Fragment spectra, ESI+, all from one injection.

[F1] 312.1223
89.0385 3
117.0334 13 C8H5O+
145.0284 55 C9H5O2+
145.0650 2
149.0596 4 C9H9O2+
177.0546 100 C10H9O3+
312.1224 2 C18H18NO4+ (precursor)
The ion is C18H18NO4+. Elutes at 8.9 min.

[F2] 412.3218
81.0699 2 C6H9+
84.0809 17 C5H10N+
93.0698 1
95.0856 1
107.0855 2 C8H11+
109.1011 2 C8H13+
112.0757 37 C6H10NO+
121.1011 2 C9H13+
124.1121 4 C8H14N+
131.0856 1
133.1010 2 C10H13+
140.1067 2 C8H14NO+
145.1012 2 C11H13+
147.1169 2 C11H15+
157.1014 3 C12H13+
159.1169 2 C12H15+
164.1071 5 C10H14NO+
178.1227 7 C11H16NO+
253.1949 4 C19H25+
271.2052 3 C19H27O+
394.3084 4
412.3210 100 C27H42NO2+ (precursor)
The ion is C27H42NO2+. Likely class: Steroids and steroid derivatives. Elutes at 8.9 min.

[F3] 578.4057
70.0655 6 C4H8N+
73.0286 2 C3H5O2+
81.0700 3 C6H9+
85.0285 4 C4H5O2+
91.0390 4 C3H7O3+
95.0855 2 C7H11+
97.0284 4 C5H5O2+
105.0699 3 C8H9+
107.0855 3 C8H11+
114.0913 3 C6H12NO+
119.0856 2 C9H11+
124.1121 4 C8H14N+
126.1277 6 C8H16N+
133.1011 2 C10H13+
145.1012 4 C11H13+
147.1168 7 C11H15+
159.1169 4 C12H15+
161.1326 17 C12H17+
173.1327 3 C13H17+
255.2106 13 C19H27+
560.3950 11 C33H54NO6+ (H2O lost)
578.4052 100 C33H56NO7+ (precursor)
The ion is C33H56NO7+. Elutes at 8.9 min.

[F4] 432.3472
84.0809 11 C5H10N+
112.0756 16 C6H10NO+
124.1120 2
147.1169 3
161.1325 12 C12H17+
255.2106 7 C19H27+
273.2209 11 C19H29O+
414.3367 100 C27H44NO2+ (H2O lost)
432.3467 10 C27H46NO3+ (precursor)
Ion C27H46NO3+, likely [M+H]+ of C27H45NO3; structure open. Elutes at 9.0 min.
Structure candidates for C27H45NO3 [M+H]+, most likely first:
  CC1CNC2(OC3CC4C5CCC6CC(O)CCC6(C)C5CCC4(C)C3C2C)C(O)C1: 0.10
  other: 0.90

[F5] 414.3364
81.0699 2 C6H9+
84.0809 12 C5H10N+
86.0601 2 C4H8NO+
93.0698 2 C7H9+
95.0855 2 C7H11+
98.0600 4 C5H8NO+
107.0855 2 C8H11+
109.1012 2 C8H13+
112.0756 21 C6H10NO+
119.0855 2 C9H11+
121.1011 2 C9H13+
124.1120 3 C8H14N+
145.1012 2 C11H13+
147.1167 3 C11H15+
159.1170 2 C12H15+
161.1325 7 C12H17+
186.1490 2 C10H20NO2+
255.2106 4 C19H27+
258.1695 2
273.2208 4 C19H29O+
396.3244 3 C27H42NO+ (H2O lost)
414.3368 100 C27H44NO2+ (precursor)
The ion is C27H44NO2+. Elutes at 9.0 min.

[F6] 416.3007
70.0655 7 C4H8N+
84.0809 17 C5H10N+
98.0600 8 C5H8NO+
109.1011 8 C8H13+
112.0757 49 C6H10NO+
113.0790 18
124.1122 6 C8H14N+
126.1277 10 C8H16N+
147.1169 6 C11H15+
154.1227 25 C9H16NO+
161.1326 32 C12H17+
172.1332 100 C9H18NO2+
196.1333 30 C11H18NO2+
198.1487 6 C11H20NO2+
216.1604 6 C11H22NO3+
255.2106 11 C19H27+
273.2210 11 C19H29O+
324.2529 28 C19H34NO3+ (C3H8O3 lost)
334.2378 7 C20H32NO3+ (C2H10O3 lost)
352.2487 9 C20H34NO4+ (C2H8O2 lost)
398.2906 32 C22H40NO5+ (H2O lost)
398.3422 15
Tentative composition C22H42NO6+. This ion alone may not settle the call. Elutes at 9.0 min.

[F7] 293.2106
71.0858 7 C5H11+
79.0544 3
81.0336 13 C5H5O+
81.0700 4 C6H9+
91.0542 4 C7H7+
93.0699 5 C7H9+
95.0491 14 C6H7O+
95.0855 6 C7H11+
99.0804 6 C6H11O+
105.0699 3
109.1011 2
119.0855 3
133.1013 2
141.0910 3
151.1118 100 C10H15O+
159.1171 3
161.0960 3
165.1273 3
177.1274 10 C12H17O+
257.1897 2
275.2003 5 C18H27O2+ (H2O lost)
293.2104 24 C18H29O3+ (precursor)
The ion is C18H29O3+. Elutes at 9.0 min.

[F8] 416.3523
70.0655 4 C4H8N+
81.0701 2 C6H9+
105.0699 2 C8H9+
107.0856 2 C8H11+
109.1012 3 C8H13+
114.0913 2 C6H12NO+
119.0855 2 C9H11+
124.1120 2 C8H14N+
126.1277 4 C8H16N+
145.1011 2 C11H13+
147.1169 4 C11H15+
154.1225 2
159.1169 3 C12H15+
161.1325 20 C12H17+
172.1333 5
173.1327 2 C13H17+
196.1329 2
255.2105 9 C19H27+
273.2209 8 C19H29O+
398.2906 2
398.3410 11 C27H44NO+ (H2O lost)
416.3523 100 C27H46NO2+ (precursor)
Level 3: C27H45NO2 | [M+H]+ | Tomatidine or isomer | CC1CCC2(NC1)OC1CC3C4CCC5CC(O)CCC5(C)C4CCC3(C)C1C2C. Elutes at 9.0 min.

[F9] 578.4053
70.0654 5 C4H8N+
73.0286 2 C3H5O2+
81.0699 3 C6H9+
85.0284 5 C4H5O2+
91.0390 4 C3H7O3+
93.0698 2 C7H9+
97.0284 3 C5H5O2+
105.0698 4 C8H9+
107.0855 3 C8H11+
114.0913 3 C6H12NO+
119.0856 2 C9H11+
124.1120 4 C8H14N+
126.1276 5 C8H16N+
133.1011 3 C10H13+
145.1012 4 C11H13+
147.1168 7 C11H15+
159.1169 4 C12H15+
161.1325 17 C12H17+
173.1324 3 C13H17+
255.2104 12 C19H27+
560.3947 10 C33H54NO6+ (H2O lost)
578.4050 100 C33H56NO7+ (precursor)
The ion is C33H56NO7+. Likely class: Steroids and steroid derivatives. Elutes at 9.1 min.

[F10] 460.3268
86.0601 49 C4H8NO+
87.0441 18 C4H7O2+
95.0855 11 C7H11+
98.0600 12 C5H8NO+
100.0757 3
104.0705 2
109.1012 4
130.1226 14 C7H16NO+
133.0283 2
180.1388 2
198.1488 100 C11H20NO2+
216.1595 99 C11H22NO3+
293.2106 9
368.2806 2
442.3157 10 C24H44NO6+ (H2O lost)
460.3270 18 C24H46NO7+ (precursor)
Tentative composition C24H46NO7+. Elutes at 9.1 min.

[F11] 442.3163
79.0544 25 C6H7+
81.0700 44 C6H9+
84.0809 29 C5H10N+
86.0601 85 C4H8NO+
87.0441 95 C4H7O2+
93.0699 37 C7H9+
95.0855 52 C7H11+
98.0600 61 C5H8NO+
102.0913 60 C5H12NO+
104.0705 53 C4H10NO2+
107.0854 28 C8H11+
109.1012 62 C8H13+
151.1119 43 C10H15O+
173.1172 24 C9H17O3+
198.1488 100 C11H20NO2+
212.1642 32 C12H22NO2+
216.1593 29 C11H22NO3+
247.2051 25 C17H27O+
275.2001 24
293.2105 65 C18H29O3+
321.2418 35 C20H33O3+
424.3048 40 C24H42NO5+ (H2O lost)
Ion C24H44NO6+, likely [M+H]+ of C24H43NO6; structure open. Elutes at 9.1 min.

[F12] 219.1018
91.0542 6 C7H7+
128.0621 5
129.0698 28 C10H9+ (C3H6O3 lost)
131.0491 5 C9H7O+ (C4H8O2 lost)
131.0855 34 C10H11+ (C3H4O3 lost)
141.0698 26 C11H9+ (C2H6O3 lost)
144.0569 4
157.0648 21 C11H9O+ (C2H6O2 lost)
158.0727 13 C11H10O+•
159.0805 28 C11H11O+ (C2H4O2 lost)
161.0958 4 C11H13O+ (C2H2O2 lost)
169.0646 14 C12H9O+ (CH6O2 lost)
170.0727 7
172.9526 12
174.0675 67 C11H10O2+•
175.0753 12 C11H11O2+ (C2H4O lost)
186.0675 17 C12H10O2+•
189.0910 100 C12H13O2+ (CH2O lost)
190.9639 4
191.1064 8 C12H15O2+ (CO lost)
201.0909 42 C13H13O2+ (H2O lost)
219.1016 94 C13H15O3+ (precursor)
The ion is C13H15O3+. Elutes at 9.3 min.

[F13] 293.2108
71.0858 7 C5H11+
79.0544 4 C6H7+
81.0336 11 C5H5O+
81.0700 6 C6H9+
85.0649 3
91.0542 6 C7H7+
93.0699 6 C7H9+
95.0491 15 C6H7O+
95.0855 8 C7H11+
99.0804 7 C6H11O+
105.0699 4
107.0855 4
109.1013 3
119.0856 4
133.1011 4
141.0910 3
151.1118 100 C10H15O+
159.1168 4 C12H15+
165.1275 3
177.1274 9 C12H17O+
275.2001 8 C18H27O2+ (H2O lost)
293.2103 29 C18H29O3+ (precursor)
The ion is C18H29O3+. Elutes at 9.3 min.

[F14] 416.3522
70.0654 3 C4H8N+
81.0700 1 C6H9+
93.0700 1 C7H9+
95.0854 1 C7H11+
105.0699 2 C8H9+
107.0854 2 C8H11+
114.0914 2 C6H12NO+
119.0856 1 C9H11+
121.1012 1 C9H13+
124.1121 3 C8H14N+
126.1277 4 C8H16N+
133.1012 2 C10H13+
135.1167 2 C10H15+
145.1011 2 C11H13+
147.1167 4 C11H15+
159.1168 3 C12H15+
161.1325 19 C12H17+
173.1326 2 C13H17+
255.2104 9 C19H27+
273.2209 7 C19H29O+
398.3416 14 C27H44NO+ (H2O lost)
416.3522 100 C27H46NO2+ (precursor)
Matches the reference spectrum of Tomatidine. Formula C27H45NO2, ion [M+H]+, structure CC1CCC2(NC1)OC1CC3C4CCC5CC(O)CCC5(C)C4CCC3(C)C1C2C. Elutes at 9.3 min.

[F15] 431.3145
81.0700 5 C6H9+
91.0542 3
93.0699 4
95.0855 5 C7H11+
105.0699 8 C8H9+
107.0854 7 C8H11+
109.1011 3
119.0855 5 C9H11+
121.1011 6 C9H13+
133.1012 5 C10H13+
135.1168 5 C10H15+
145.1012 6 C11H13+
147.1168 12 C11H15+
159.1168 10 C12H15+
161.1325 62 C12H17+
172.1332 3
173.1329 6 C13H17+
199.1478 3
255.2105 34 C19H27+
273.2209 100 C19H29O+
413.3072 4
431.3121 4 C27H43O4+ (precursor)
Ion C27H43O4+, likely [M+H]+ of C27H42O4; structure open. Elutes at 9.4 min.

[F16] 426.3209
70.0654 17 C4H8N+
71.0858 3
84.0808 3
109.1011 3
154.1590 3
182.1539 100 C11H20NO+
426.3209 66 C24H44NO5+ (precursor)
Tentative composition C24H44NO5+. Elutes at 9.4 min.

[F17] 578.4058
70.0654 5 C4H8N+
81.0700 3 C6H9+
85.0284 4 C4H5O2+
91.0389 4 C3H7O3+
95.0854 2 C7H11+
97.0284 3 C5H5O2+
105.0698 3 C8H9+
107.0855 3 C8H11+
109.1011 2 C8H13+
114.0914 3 C6H12NO+
119.0854 2 C9H11+
124.1121 3 C8H14N+
126.1277 5 C8H16N+
133.1010 3 C10H13+
145.1012 3 C11H13+
147.1167 6 C11H15+
159.1168 4 C12H15+
161.1325 15 C12H17+
173.1324 3 C13H17+
255.2104 12 C19H27+
560.3944 10 C33H54NO6+ (H2O lost)
578.4052 100 C33H56NO7+ (precursor)
The ion is C33H56NO7+. Elutes at 9.4 min.

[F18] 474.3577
84.0809 10 C5H10N+
105.0699 5 C8H9+
107.0854 5 C8H11+
121.1011 6 C9H13+
131.0854 10 C10H11+
140.1069 5 C8H14NO+
145.1012 5 C11H13+
147.1168 8 C11H15+
149.0961 12 C10H13O+
159.1169 7 C12H15+
161.1325 39 C12H17+
162.1275 5 C11H16N+
163.1117 8 C11H15O+
198.1487 5 C11H20NO2+
216.1593 5 C11H22NO3+
255.2105 22 C19H27+
273.2208 53 C19H29O+
385.3101 21 C26H41O2+ (C3H7NO2 lost)
396.3261 10 C27H42NO+ (C2H6O3 lost)
414.3366 100 C27H44NO2+ (C2H4O2 lost)
456.3475 6 C29H46NO3+ (H2O lost)
474.3580 54 C29H48NO4+ (precursor)
The ion is C29H48NO4+. Likely class: Steroids and steroid derivatives. Elutes at 9.4 min.

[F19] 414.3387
84.0808 5 C5H10N+
93.0699 4 C7H9+
95.0856 4 C7H11+
107.0854 4 C8H11+
112.0756 5 C6H10NO+
121.1011 5 C9H13+
131.0855 7 C10H11+
142.1226 4 C8H16NO+
145.1012 4 C11H13+
147.1167 5 C11H15+
149.0962 7 C10H13O+
156.1383 8 C9H18NO+
157.1012 4 C12H13+
159.1168 5 C12H15+
161.1325 17 C12H17+
163.1117 4 C11H15O+
253.1949 5 C19H25+
255.2105 11 C19H27+
273.2209 28 C19H29O+
385.3100 13 C26H41O2+ (CH3N lost)
396.3277 7 C27H42NO+ (H2O lost)
414.3376 100 C27H44NO2+ (precursor)
The ion is C27H44NO2+. Likely class: Steroids and steroid derivatives. Elutes at 9.4 min.
Structure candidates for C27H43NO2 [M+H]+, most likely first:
  CC1CNC2=C(C1)OC1CC3C4CCC5CC(O)CCC5(C)C4CCC3(C)C1C2C: 0.10
  CC1C=CC2(NC1)OC1CC3C4CCC5CC(O)CCC5(C)C4CCC3(C)C1C2C (in silico): 0.07
  CC1CN=C(C(C)C2CCC3C4CCC5CC(O)CCC5(C)C4CCC23C)C(=O)C1: 0.04
  other: 0.79

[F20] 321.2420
71.0858 11 C5H11+
79.0545 9 C6H7+
81.0336 14 C5H5O+
81.0700 13 C6H9+
91.0543 13 C7H7+
93.0699 15 C7H9+
95.0491 26 C6H7O+
95.0855 18 C7H11+
99.0804 13 C6H11O+
105.0699 11 C8H9+
107.0856 10 C8H11+
109.1011 8 C8H13+
119.0855 10 C9H11+
131.0856 8 C10H11+
133.1010 9 C10H13+
137.0960 9 C9H13O+
151.1118 100 C10H15O+
159.1169 11 C12H15+
161.0961 8 C11H13O+
177.1274 18 C12H17O+
275.2000 29
321.2417 21 C20H33O3+ (precursor)
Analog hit: FA 18:3;O | [M+H]+ | delta +26.0157 | +C2H2. So [M+H]+ of C20H32O3. Treat the relationship as a lead only. Elutes at 9.4 min.

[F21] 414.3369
70.0654 5 C4H8N+
81.0700 1 C6H9+
93.0698 1 C7H9+
95.0856 2 C7H11+
105.0699 2 C8H9+
107.0854 2 C8H11+
114.0913 2 C6H12NO+
119.0855 2 C9H11+
121.1011 1 C9H13+
123.0803 1 C8H11O+
124.1120 3 C8H14N+
126.1277 5 C8H16N+
147.1167 1 C11H15+
149.1324 2 C11H17+
159.1170 2 C12H15+
161.0967 1 C11H13O+
161.1325 22 C12H17+
213.1639 2 C16H21+
253.1950 3 C19H25+
271.2052 10 C19H27O+
396.3262 13 C27H42NO+ (H2O lost)
414.3367 100 C27H44NO2+ (precursor)
The ion is C27H44NO2+. Elutes at 9.4 min.

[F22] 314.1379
91.0542 4 C7H7+ benzyl/tropylium
93.0699 7 C7H9+
103.0542 4 C8H7+
117.0334 9 C8H5O+
121.0648 45 C8H9O+ from *CCc1ccc(O)cc1
145.0284 47 C9H5O2+
149.0598 3 C9H9O2+ from *C=Cc1ccc(O)c(OC)c1
177.0546 100 C10H9O3+ feruloyl acylium
314.1378 22 C18H20NO4+ (precursor)
[M+H]+, C18H19NO4, c1cc(C=CC(=O)NCCc2ccc(O)cc2)cc(OC)c1O, feruloyltyramine [level 2]. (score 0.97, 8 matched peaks). Elutes at 9.4 min.

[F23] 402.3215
71.0494 5 C4H7O+
93.0698 2
95.0855 22 C7H11+
109.1012 4 C8H13+
112.1120 4
113.0960 4
126.1277 2
128.1433 2
130.1226 100 C7H16NO+
137.0960 3
144.1382 13 C8H18NO+
154.1226 23 C9H16NO+
156.1383 4 C9H18NO+
174.1487 7 C9H20NO2+
238.1803 4
292.2263 3
310.2729 4
321.2423 2
338.2685 10 C20H36NO3+ (C2H8O2 lost)
356.2795 3
384.3105 9 C22H42NO4+ (H2O lost)
402.3233 3 C22H44NO5+ (precursor)
Ion C22H44NO5+, likely [M+H]+ of C22H43NO5; structure open. Elutes at 9.4 min.

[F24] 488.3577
86.0601 46 C4H8NO+
87.0441 20 C4H7O2+
91.0542 3
93.0698 4 C7H9+
95.0855 12 C7H11+
98.0601 13 C5H8NO+
100.0756 3
105.0334 3
109.1010 4 C8H13+
121.0648 17 C8H9O+
130.1227 13 C7H16NO+
198.1488 97 C11H20NO2+
201.0542 13 C12H9O3+
216.1596 100 C11H22NO3+
265.0857 2
321.2419 7
323.0910 6
396.3102 4
424.3065 3
447.3469 3
470.3479 11 C26H48NO6+ (H2O lost)
488.3604 24 C26H50NO7+ (precursor)
Tentative composition C26H50NO7+. Elutes at 9.5 min.

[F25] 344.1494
89.0386 2
91.0542 4
117.0334 11 C8H5O+
119.0491 3 C8H7O+
145.0284 50 C9H5O2+
149.0598 4 C9H9O2+
151.0754 7 C9H11O2+
177.0546 100 C10H9O3+
[M+H]+ of n-feruloyl-3-methoxytyramine (C19H21NO5); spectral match. COc1cc(C=CC(O)=NCCc2ccc(O)c(OC)c2)ccc1O. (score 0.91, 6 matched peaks). Elutes at 9.5 min.

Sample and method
Sample origin: Solanum lycopersicum
MS platform: Q Exactive
Preparation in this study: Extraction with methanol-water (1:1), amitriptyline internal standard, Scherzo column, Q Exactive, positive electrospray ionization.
Sample: material: Roots; extract: methanol-water (1:1); method: Scherzo column, positive ESI, Q Exactive
Project: Tomato Endophyte Positive Mode
